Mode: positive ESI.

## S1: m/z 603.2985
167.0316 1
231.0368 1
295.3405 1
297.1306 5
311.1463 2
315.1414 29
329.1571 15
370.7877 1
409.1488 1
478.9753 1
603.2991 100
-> Likely formula C27H48O13 ([M+Na]+, ion C27H48NaO13+). RT 7.2 min.
Peak assignments: 603.2991 = C27H48NaO13+ precursor; 329.1571 = C14H26NaO7+; 315.1414 = C13H24NaO7+; 311.1463 = C14H24NaO6+; 297.1306 = C13H22NaO6+; 167.0316 = C6H8NaO4+

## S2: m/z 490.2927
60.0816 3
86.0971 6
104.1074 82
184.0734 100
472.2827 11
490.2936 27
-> LPC 16:3, C24H44NO7P, [M+H]+; lysophosphatidylcholine by its class-specific fragments. RT 7.2 min.
Peak assignments: 490.2936 = C24H45NO7P+ precursor; 472.2827 = C24H43NO6P+; 184.0734 = C5H15NO4P+; 104.1074 = C5H14NO+; 86.0971 = C5H12N+

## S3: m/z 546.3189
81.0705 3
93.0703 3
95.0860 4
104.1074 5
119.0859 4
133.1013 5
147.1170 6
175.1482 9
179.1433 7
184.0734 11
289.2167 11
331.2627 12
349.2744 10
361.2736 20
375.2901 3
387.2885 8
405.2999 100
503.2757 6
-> Composition C27H49NO8P+; not identified further. RT 7.3 min.
Peak assignments: 503.2757 = C25H44O8P+; 405.2999 = C25H41O4+; 387.2885 = C25H39O3+; 361.2736 = C23H37O3+; 349.2744 = C22H37O3+; 331.2627 = C22H35O2+; 289.2167 = C19H29O2+; 184.0734 = C5H15NO4P+; 179.1433 = C12H19O+; 175.1482 = C13H19+; 147.1170 = C11H15+; 133.1013 = C10H13+; 104.1074 = C5H14NO+

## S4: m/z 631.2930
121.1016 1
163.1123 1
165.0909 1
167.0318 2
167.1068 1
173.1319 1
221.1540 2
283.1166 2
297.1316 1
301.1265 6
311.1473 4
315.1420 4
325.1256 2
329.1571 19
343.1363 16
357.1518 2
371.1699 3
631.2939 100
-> Likely formula C28H48O14 ([M+Na]+, ion C28H48NaO14+). RT 7.3 min.
Peak assignments: 631.2939 = C28H48NaO14+ precursor; 371.1699 = C18H27O8+; 357.1518 = C15H26NaO8+; 343.1363 = C14H24NaO8+; 329.1571 = C14H26NaO7+; 325.1256 = C14H22NaO7+; 315.1420 = C13H24NaO7+; 311.1473 = C14H24NaO6+; 301.1265 = C12H22NaO7+; 297.1316 = C13H22NaO6+; 283.1166 = C12H20NaO6+; 221.1540 = C14H21O2+; 173.1319 = C13H17+; 167.1068 = C10H15O2+; 167.0318 = C6H8NaO4+; 165.0909 = C10H13O2+; 163.1123 = C11H15O+; 121.1016 = C9H13+

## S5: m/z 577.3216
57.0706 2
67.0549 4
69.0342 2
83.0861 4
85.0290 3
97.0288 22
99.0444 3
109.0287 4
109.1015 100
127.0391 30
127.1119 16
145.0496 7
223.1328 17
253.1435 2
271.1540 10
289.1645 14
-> Composition C28H49O12+; not identified further. RT 7.4 min.
Peak assignments: 289.1645 = C14H25O6+; 271.1540 = C14H23O5+; 223.1328 = C13H19O3+; 145.0496 = C6H9O4+; 127.1119 = C8H15O+; 127.0391 = C6H7O3+; 109.1015 = C8H13+; 109.0287 = C6H5O2+; 97.0288 = C5H5O2+; 83.0861 = C6H11+; 67.0549 = C5H7+

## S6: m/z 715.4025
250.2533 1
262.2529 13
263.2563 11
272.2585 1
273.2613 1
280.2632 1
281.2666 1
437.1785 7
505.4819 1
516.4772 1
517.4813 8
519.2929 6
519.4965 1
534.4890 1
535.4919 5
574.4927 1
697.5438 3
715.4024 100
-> No confident match or formula. RT 7.4 min.

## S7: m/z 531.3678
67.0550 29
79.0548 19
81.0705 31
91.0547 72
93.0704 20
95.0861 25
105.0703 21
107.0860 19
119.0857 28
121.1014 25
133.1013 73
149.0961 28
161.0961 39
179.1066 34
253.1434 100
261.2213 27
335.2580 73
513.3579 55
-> Composition C32H51O6+; not identified further. RT 7.5 min.
Peak assignments: 513.3579 = C32H49O5+; 335.2580 = C21H35O3+; 261.2213 = C18H29O+; 253.1434 = C14H21O4+; 179.1066 = C11H15O2+; 161.0961 = C11H13O+; 149.0961 = C10H13O+; 133.1013 = C10H13+; 121.1014 = C9H13+; 119.0857 = C9H11+; 107.0860 = C8H11+; 105.0703 = C8H9+; 95.0861 = C7H11+; 93.0704 = C7H9+; 91.0547 = C7H7+; 81.0705 = C6H9+; 79.0548 = C6H7+; 67.0550 = C5H7+

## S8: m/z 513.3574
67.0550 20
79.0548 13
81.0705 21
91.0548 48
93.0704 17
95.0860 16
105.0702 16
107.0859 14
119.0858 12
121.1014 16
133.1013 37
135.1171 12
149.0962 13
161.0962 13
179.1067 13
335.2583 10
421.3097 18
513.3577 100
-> Composition C32H49O5+; not identified further. Possibly an in-source product of S7. RT 7.5 min.
Peak assignments: 513.3577 = C32H49O5+ precursor; 421.3097 = C29H41O2+; 335.2583 = C21H35O3+; 179.1067 = C11H15O2+; 161.0962 = C11H13O+; 149.0962 = C10H13O+; 135.1171 = C10H15+; 133.1013 = C10H13+; 121.1014 = C9H13+; 119.0858 = C9H11+; 107.0859 = C8H11+; 105.0702 = C8H9+; 95.0860 = C7H11+; 93.0704 = C7H9+; 91.0548 = C7H7+; 81.0705 = C6H9+; 79.0548 = C6H7+; 67.0550 = C5H7+

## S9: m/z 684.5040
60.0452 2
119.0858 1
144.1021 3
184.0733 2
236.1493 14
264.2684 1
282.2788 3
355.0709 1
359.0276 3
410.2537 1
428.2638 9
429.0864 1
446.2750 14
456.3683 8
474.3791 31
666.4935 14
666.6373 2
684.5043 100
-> Formula C38H69NO9 ([M+H]+), rings plus double bonds: 5. No structure assigned. RT 7.6 min.
Peak assignments: 684.5043 = C38H70NO9+ precursor; 666.4935 = C38H68NO8+; 474.3791 = C26H52NO6+; 456.3683 = C26H50NO5+; 446.2750 = C22H40NO8+; 428.2638 = C22H38NO7+; 282.2788 = C18H36NO+; 236.1493 = C10H22NO5+; 144.1021 = C7H14NO2+; 119.0858 = C9H11+; 60.0452 = C2H6NO+

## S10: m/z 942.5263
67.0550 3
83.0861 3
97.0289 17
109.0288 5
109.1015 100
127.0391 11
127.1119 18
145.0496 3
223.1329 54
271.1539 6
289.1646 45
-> Likely formula C44H76O20 ([M+NH4]+, ion C44H80NO20+). Likely class: Saccharolipids. RT 7.7 min.
Peak assignments: 289.1646 = C14H25O6+; 271.1539 = C14H23O5+; 223.1329 = C13H19O3+; 127.1119 = C8H15O+; 127.0391 = C6H7O3+; 109.1015 = C8H13+; 109.0288 = C6H5O2+; 97.0289 = C5H5O2+

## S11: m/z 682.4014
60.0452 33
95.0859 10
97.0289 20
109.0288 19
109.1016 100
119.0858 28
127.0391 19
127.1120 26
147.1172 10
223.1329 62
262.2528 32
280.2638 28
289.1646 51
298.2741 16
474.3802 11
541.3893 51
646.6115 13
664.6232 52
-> Composition C32H60NO14+; not identified further. RT 7.7 min.
Peak assignments: 474.3802 = C26H52NO6+; 298.2741 = C18H36NO2+; 289.1646 = C14H25O6+; 280.2638 = C18H34NO+; 262.2528 = C18H32N+; 223.1329 = C13H19O3+; 147.1172 = C11H15+; 127.1120 = C8H15O+; 127.0391 = C6H7O3+; 119.0858 = C9H11+; 109.1016 = C8H13+; 109.0288 = C6H5O2+; 97.0289 = C5H5O2+; 95.0859 = C7H11+

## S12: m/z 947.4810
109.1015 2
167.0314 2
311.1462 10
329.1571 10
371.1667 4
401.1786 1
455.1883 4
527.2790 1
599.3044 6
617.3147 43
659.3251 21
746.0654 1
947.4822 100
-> Likely formula C44H76O20 ([M+Na]+, ion C44H76NaO20+). Another ion of the same compound would help confirm this. RT 7.7 min.
Peak assignments: 947.4822 = C44H76NaO20+ precursor; 659.3251 = C30H52NaO14+; 617.3147 = C28H50NaO13+; 599.3044 = C28H48NaO12+; 455.1883 = C20H32NaO10+; 329.1571 = C14H26NaO7+; 311.1462 = C14H24NaO6+

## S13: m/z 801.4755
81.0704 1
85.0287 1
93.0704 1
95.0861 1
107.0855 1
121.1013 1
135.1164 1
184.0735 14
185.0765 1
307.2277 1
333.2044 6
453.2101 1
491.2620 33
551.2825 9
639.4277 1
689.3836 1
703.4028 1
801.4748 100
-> Unknown. RT 7.7 min.

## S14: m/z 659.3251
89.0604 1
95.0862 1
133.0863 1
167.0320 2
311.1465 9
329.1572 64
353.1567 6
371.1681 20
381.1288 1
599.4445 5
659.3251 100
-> Likely formula C30H52O14 ([M+Na]+, ion C30H52NaO14+). RT 7.7 min.
Peak assignments: 659.3251 = C30H52NaO14+ precursor; 371.1681 = C16H28NaO8+; 353.1567 = C16H26NaO7+; 329.1572 = C14H26NaO7+; 311.1465 = C14H24NaO6+

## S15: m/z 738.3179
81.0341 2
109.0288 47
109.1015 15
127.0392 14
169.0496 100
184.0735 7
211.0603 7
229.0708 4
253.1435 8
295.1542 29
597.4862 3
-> Likely formula C32H48O18 ([M+NH4]+, ion C32H52NO18+). RT 7.8 min.
Peak assignments: 295.1542 = C16H23O5+; 253.1435 = C14H21O4+; 211.0603 = C10H11O5+; 169.0496 = C8H9O4+; 127.0392 = C6H7O3+; 109.1015 = C8H13+; 109.0288 = C6H5O2+

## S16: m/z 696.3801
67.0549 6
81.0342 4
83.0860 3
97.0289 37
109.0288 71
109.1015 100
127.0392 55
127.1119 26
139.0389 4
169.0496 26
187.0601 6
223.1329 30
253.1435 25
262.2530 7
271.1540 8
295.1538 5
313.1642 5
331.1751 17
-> Likely formula C32H54O15 ([M+NH4]+, ion C32H58NO15+). RT 7.8 min.
Peak assignments: 331.1751 = C16H27O7+; 313.1642 = C16H25O6+; 295.1538 = C16H23O5+; 271.1540 = C14H23O5+; 262.2530 = C18H32N+; 253.1435 = C14H21O4+; 223.1329 = C13H19O3+; 187.0601 = C8H11O5+; 169.0496 = C8H9O4+; 127.1119 = C8H15O+; 127.0392 = C6H7O3+; 109.1015 = C8H13+; 109.0288 = C6H5O2+; 97.0289 = C5H5O2+; 67.0549 = C5H7+
Chance of each structure for C32H54O15 [M+NH4]+: CCC(C)CCCC(=O)OC1C(COC(C)=O)OC(OCC2(O)OC(CO)C(OC(C)=O)C2OC(=O)CCCC(C)CC)C(O)C1O, p=0.08; CC(=O)OCC1OC(OCC2(O)OC(CO)C(OC(C)=O)C2OC(=O)CCCCC(C)C)C(O)C(O)C1OC(=O)CCCCC(C)C, p=0.05; something else, p=0.87

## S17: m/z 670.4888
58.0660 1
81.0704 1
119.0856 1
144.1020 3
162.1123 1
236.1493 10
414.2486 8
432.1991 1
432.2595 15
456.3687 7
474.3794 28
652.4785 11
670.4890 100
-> Formula only (level 4): C37H67NO9, [M+H]+. RT 7.9 min.
Peak assignments: 670.4890 = C37H68NO9+ precursor; 652.4785 = C37H66NO8+; 474.3794 = C26H52NO6+; 456.3687 = C26H50NO5+; 432.2595 = C21H38NO8+; 414.2486 = C21H36NO7+; 236.1493 = C10H22NO5+; 144.1020 = C7H14NO2+

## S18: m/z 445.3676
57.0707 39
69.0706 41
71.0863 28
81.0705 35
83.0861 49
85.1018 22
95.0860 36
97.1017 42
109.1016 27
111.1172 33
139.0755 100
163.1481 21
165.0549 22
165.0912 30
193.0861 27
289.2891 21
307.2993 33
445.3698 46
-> Composition C29H49O3+; not identified further. RT 7.9 min.
Peak assignments: 445.3698 = C29H49O3+ precursor; 307.2993 = C21H39O+; 289.2891 = C21H37+; 193.0861 = C11H13O3+; 165.0912 = C10H13O2+; 165.0549 = C9H9O3+; 163.1481 = C12H19+; 139.0755 = C8H11O2+; 111.1172 = C8H15+; 109.1016 = C8H13+; 97.1017 = C7H13+; 95.0860 = C7H11+; 85.1018 = C6H13+; 83.0861 = C6H11+; 81.0705 = C6H9+; 71.0863 = C5H11+; 69.0706 = C5H9+; 57.0707 = C4H9+

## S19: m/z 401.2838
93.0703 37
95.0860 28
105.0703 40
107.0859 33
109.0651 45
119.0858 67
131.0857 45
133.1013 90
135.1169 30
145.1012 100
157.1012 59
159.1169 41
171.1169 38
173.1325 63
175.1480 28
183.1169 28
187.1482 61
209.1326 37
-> Formula only (level 4): ion C29H37O+; adduct uncertain. RT 8.0 min.
Peak assignments: 209.1326 = C16H17+; 187.1482 = C14H19+; 183.1169 = C14H15+; 175.1480 = C13H19+; 173.1325 = C13H17+; 171.1169 = C13H15+; 159.1169 = C12H15+; 157.1012 = C12H13+; 145.1012 = C11H13+; 135.1169 = C10H15+; 133.1013 = C10H13+; 131.0857 = C10H11+; 119.0858 = C9H11+; 109.0651 = C7H9O+; 107.0859 = C8H11+; 105.0703 = C8H9+; 95.0860 = C7H11+; 93.0703 = C7H9+

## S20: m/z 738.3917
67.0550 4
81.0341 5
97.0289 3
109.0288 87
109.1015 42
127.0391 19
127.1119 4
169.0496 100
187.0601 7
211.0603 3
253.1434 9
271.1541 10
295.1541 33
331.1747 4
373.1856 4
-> Likely formula C34H56O16 ([M+NH4]+, ion C34H60NO16+). RT 8.0 min.
Peak assignments: 373.1856 = C18H29O8+; 331.1747 = C16H27O7+; 295.1541 = C16H23O5+; 271.1541 = C14H23O5+; 253.1434 = C14H21O4+; 187.0601 = C8H11O5+; 169.0496 = C8H9O4+; 127.1119 = C8H15O+; 127.0391 = C6H7O3+; 109.1015 = C8H13+; 109.0288 = C6H5O2+; 81.0341 = C5H5O+; 67.0550 = C5H7+

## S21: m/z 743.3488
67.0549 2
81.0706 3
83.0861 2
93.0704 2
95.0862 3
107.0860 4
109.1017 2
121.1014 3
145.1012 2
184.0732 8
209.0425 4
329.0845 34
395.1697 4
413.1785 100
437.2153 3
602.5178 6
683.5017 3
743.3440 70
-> Likely formula C34H56O16 ([M+Na]+, ion C34H56NaO16+). RT 8.0 min.
Peak assignments: 743.3440 = C34H56NaO16+ precursor; 413.1785 = C18H30NaO9+; 395.1697 = C20H27O8+; 329.0845 = C12H18NaO9+; 209.0425 = C8H10NaO5+

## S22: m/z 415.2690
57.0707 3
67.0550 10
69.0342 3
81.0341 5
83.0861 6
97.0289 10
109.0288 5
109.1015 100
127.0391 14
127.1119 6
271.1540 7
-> Composition C22H39O7+; not identified further. RT 8.0 min.
Peak assignments: 271.1540 = C14H23O5+; 127.1119 = C8H15O+; 127.0391 = C6H7O3+; 109.1015 = C8H13+; 109.0288 = C6H5O2+; 97.0289 = C5H5O2+; 83.0861 = C6H11+; 81.0341 = C5H5O+; 67.0550 = C5H7+

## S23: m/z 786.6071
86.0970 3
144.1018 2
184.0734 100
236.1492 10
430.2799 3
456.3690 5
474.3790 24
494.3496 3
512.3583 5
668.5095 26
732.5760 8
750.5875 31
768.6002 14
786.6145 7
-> Not annotated. RT 8.0 min.

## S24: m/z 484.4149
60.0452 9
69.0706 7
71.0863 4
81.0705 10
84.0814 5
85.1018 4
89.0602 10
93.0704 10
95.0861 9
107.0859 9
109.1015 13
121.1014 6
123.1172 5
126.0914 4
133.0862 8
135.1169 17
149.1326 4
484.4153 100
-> Composition C32H54NO2+; not identified further. RT 8.0 min.
Peak assignments: 484.4153 = C32H54NO2+ precursor; 149.1326 = C11H17+; 135.1169 = C10H15+; 126.0914 = C7H12NO+; 123.1172 = C9H15+; 121.1014 = C9H13+; 109.1015 = C8H13+; 107.0859 = C8H11+; 95.0861 = C7H11+; 93.0704 = C7H9+; 85.1018 = C6H13+; 84.0814 = C5H10N+; 81.0705 = C6H9+; 71.0863 = C5H11+; 69.0706 = C5H9+; 60.0452 = C2H6NO+

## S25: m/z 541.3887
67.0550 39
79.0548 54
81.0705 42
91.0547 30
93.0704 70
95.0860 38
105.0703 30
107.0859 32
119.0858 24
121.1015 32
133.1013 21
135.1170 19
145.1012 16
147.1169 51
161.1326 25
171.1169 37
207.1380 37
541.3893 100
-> Composition C34H53O5+; not identified further. RT 8.1 min.
Peak assignments: 541.3893 = C34H53O5+ precursor; 207.1380 = C13H19O2+; 171.1169 = C13H15+; 161.1326 = C12H17+; 147.1169 = C11H15+; 145.1012 = C11H13+; 135.1170 = C10H15+; 133.1013 = C10H13+; 121.1015 = C9H13+; 119.0858 = C9H11+; 107.0859 = C8H11+; 105.0703 = C8H9+; 95.0860 = C7H11+; 93.0704 = C7H9+; 91.0547 = C7H7+; 81.0705 = C6H9+; 79.0548 = C6H7+; 67.0550 = C5H7+

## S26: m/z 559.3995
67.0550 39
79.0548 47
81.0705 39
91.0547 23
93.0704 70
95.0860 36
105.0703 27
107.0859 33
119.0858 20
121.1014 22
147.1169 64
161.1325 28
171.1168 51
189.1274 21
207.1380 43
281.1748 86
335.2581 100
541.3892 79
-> Best ion formula, uncertain: C34H55O6+. RT 8.1 min.
Peak assignments: 541.3892 = C34H53O5+; 335.2581 = C21H35O3+; 281.1748 = C16H25O4+; 207.1380 = C13H19O2+; 189.1274 = C13H17O+; 171.1168 = C13H15+; 161.1325 = C12H17+; 147.1169 = C11H15+; 121.1014 = C9H13+; 119.0858 = C9H11+; 107.0859 = C8H11+; 105.0703 = C8H9+; 95.0860 = C7H11+; 93.0704 = C7H9+; 91.0547 = C7H7+; 81.0705 = C6H9+; 79.0548 = C6H7+; 67.0550 = C5H7+

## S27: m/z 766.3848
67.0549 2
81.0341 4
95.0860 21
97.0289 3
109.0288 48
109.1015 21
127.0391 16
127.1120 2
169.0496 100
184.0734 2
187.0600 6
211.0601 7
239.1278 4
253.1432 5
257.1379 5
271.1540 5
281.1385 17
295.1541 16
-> Likely formula C35H56O17 ([M+NH4]+, ion C35H60NO17+). RT 8.1 min.
Peak assignments: 295.1541 = C16H23O5+; 281.1385 = C15H21O5+; 271.1540 = C14H23O5+; 257.1379 = C13H21O5+; 253.1432 = C14H21O4+; 239.1278 = C13H19O4+; 211.0601 = C10H11O5+; 187.0600 = C8H11O5+; 169.0496 = C8H9O4+; 127.0391 = C6H7O3+; 109.1015 = C8H13+; 109.0288 = C6H5O2+; 95.0860 = C7H11+

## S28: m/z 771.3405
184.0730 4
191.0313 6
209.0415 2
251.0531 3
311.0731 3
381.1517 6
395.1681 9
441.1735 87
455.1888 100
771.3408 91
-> Likely formula C35H56O17 ([M+Na]+, ion C35H56NaO17+). RT 8.1 min.
Peak assignments: 771.3408 = C35H56NaO17+ precursor; 455.1888 = C20H32NaO10+; 441.1735 = C19H30NaO10+; 395.1681 = C18H28NaO8+; 381.1517 = C17H26NaO8+; 191.0313 = C8H8NaO4+

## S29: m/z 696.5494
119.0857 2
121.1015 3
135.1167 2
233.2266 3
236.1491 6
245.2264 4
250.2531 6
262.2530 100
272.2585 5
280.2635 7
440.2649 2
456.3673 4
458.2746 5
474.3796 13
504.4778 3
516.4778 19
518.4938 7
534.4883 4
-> Not annotated. RT 8.1 min.

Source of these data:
Species named by the depositors: Viridiplantae
Acquired on: Orbitrap Fusion
Setting: botanical garden, adult live plants
Study: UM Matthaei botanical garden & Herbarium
